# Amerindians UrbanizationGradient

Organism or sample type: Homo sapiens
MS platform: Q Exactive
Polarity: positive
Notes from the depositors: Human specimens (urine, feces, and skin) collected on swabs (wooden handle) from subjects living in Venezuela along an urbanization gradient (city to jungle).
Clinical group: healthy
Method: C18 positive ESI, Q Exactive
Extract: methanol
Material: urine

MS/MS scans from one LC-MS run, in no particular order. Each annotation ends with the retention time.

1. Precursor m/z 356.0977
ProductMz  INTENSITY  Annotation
60.081     3
85.029     25         C4H5O2+
100.076    3
113.023    3
116.071    3
131.034    3
136.062    4
141.018    5          C6H5O4+
145.050    4          C6H9O4+
153.055    7          C8H9O3+
162.055    12         C9H8NO2+
180.066    100        C9H10NO3+
181.071    10
356.098    8          C15H18NO9+ precursor
2. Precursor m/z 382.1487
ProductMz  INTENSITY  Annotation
130.065    94         C9H8N+
141.018    15         C6H5O4+
144.081    31         C10H10N+
170.060    32         C11H8NO+
172.076    100        C11H10NO+
184.076    10         C12H10NO+
186.091    9          C12H12NO+
188.107    14         C12H14NO+
189.112    13         C9H17O4+
230.118    21         C14H16NO2+
248.128    16         C14H18NO3+
288.086    58         C15H14NO5+
306.097    30         C15H16NO6+
346.129    11         C18H20NO6+
3. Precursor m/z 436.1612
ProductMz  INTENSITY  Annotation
85.029     17         C4H5O2+
120.081    12         C8H10N+
147.081    11         C10H11O+
161.096    18         C11H13O+
189.091    32         C12H13O2+
207.102    36         C12H15O3+
225.112    16         C12H17O4+
258.112    27         C15H16NO3+
260.128    60         C15H18NO3+
268.096    13         C16H14NO3+
286.107    88         C16H16NO4+
304.117    100        C16H18NO5+
418.150    13         C21H24NO8+
436.159    15         C21H26NO9+ precursor
4. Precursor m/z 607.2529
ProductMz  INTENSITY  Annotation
83.061     3
84.045     4
101.071    3
129.066    19         C5H9N2O2+
130.051    14         C5H8NO3+
130.065    100        C9H8N+
131.069    4
147.076    21         C5H11N2O3+
158.060    15         C10H8NO+
175.087    7          C10H11N2O+
241.097    6          C14H13N2O2+
286.118    4          C15H16N3O3+
287.102    5          C15H15N2O4+
304.129    26         C15H18N3O4+
5. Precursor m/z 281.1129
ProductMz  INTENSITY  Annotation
83.061     6          C4H7N2+
84.045     18         C4H6NO+
100.076    5          C5H10NO+
101.071    5          C4H9N2O+
107.049    35         C7H7O+
120.081    6
129.066    19         C5H9N2O2+
130.050    100        C5H8NO3+
131.054    2
147.077    16         C5H11N2O3+
152.071    16         C8H10NO2+
169.134    3
235.108    3          C12H15N2O3+
281.112    3          C13H17N2O5+ precursor
6. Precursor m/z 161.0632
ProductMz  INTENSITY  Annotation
55.055     100        C4H7+
57.070     53         C4H9+
59.050     17         C3H7O+
61.011     51         C2H5S+
72.081     98
76.040     27
83.049     34         C5H7O+
85.065     14         C5H9O+
100.076    14
101.060    70         C5H9O2+
105.034    42
114.091    37
118.065    18
118.086    25
7. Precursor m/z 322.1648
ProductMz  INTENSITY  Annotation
79.054     3
91.054     3
93.070     3
95.086     3
96.044     100        C5H6NO+
119.086    7          C9H11+
120.081    11         C8H10N+
137.096    10         C9H13O+
165.091    6          C10H13O2+
166.086    6          C9H12NO2+
183.102    3
201.112    5          C10H17O4+
305.105    3
322.165    68         C17H24NO5+ precursor
8. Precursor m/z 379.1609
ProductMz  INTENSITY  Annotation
79.054     12         C6H7+
85.065     15         C5H9O+
107.086    63         C8H11+
114.066    13
116.071    20
121.101    54         C9H13+
125.096    48         C8H13O+
149.096    35         C10H13O+
151.076    13         C9H11O2+
167.107    88         C10H15O2+
171.077    12
185.117    100        C10H17O3+
187.097    12         C9H15O4+
203.128    54         C10H19O4+

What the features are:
1 (356.0977): The ion is C15H18NO9+. Class: Organooxygen compounds. Eluted at 42 s.
2 (382.1487): Likely formula C18H23NO8 ([M+H]+, ion C18H24NO8+). Eluted at 147 s.
Possible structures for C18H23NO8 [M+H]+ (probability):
15% CC(O)C(O)Cc1cn(C2OC(C(=O)O)C(O)C(O)C2O)c2ccccc12 (in silico)
85% something else
3 (436.1612): The ion is C21H26NO9+. Eluted at 127 s.
4 (607.2529): The ion is C30H35N6O8+. Eluted at 125 s.
Possible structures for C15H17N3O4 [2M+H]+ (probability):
30% indol-3-ylacetylglutamine, NC(=O)CCC(NC(=O)Cc1c[nH]c2ccccc12)C(=O)O
10% NC(=O)CCC(NC(=O)Cc1cc2ccccc2[nH]1)C(=O)O
60% something else
5 (281.1129): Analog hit: Phenylacetylglutamine | NC(=O)CCC(NC(=O)Cc1ccccc1)C(=O)O | [M+H]+ | delta +15.9949 | +O. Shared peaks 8, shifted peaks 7. Likely C13H16N2O5, observed as [M+H]+. Most simply an extra oxygen (hydroxylated or oxidized form), position undetermined. Eluted at 43 s.
6 (161.0632): The ion is C7H13O2S+. Another ion of the same compound would help confirm this. Eluted at 53 s.
7 (322.1648): The ion is C17H24NO5+. Eluted at 134 s.
8 (379.1609): Likely formula C16H26O10 ([M+H]+, ion C16H27O10+). Eluted at 130 s.
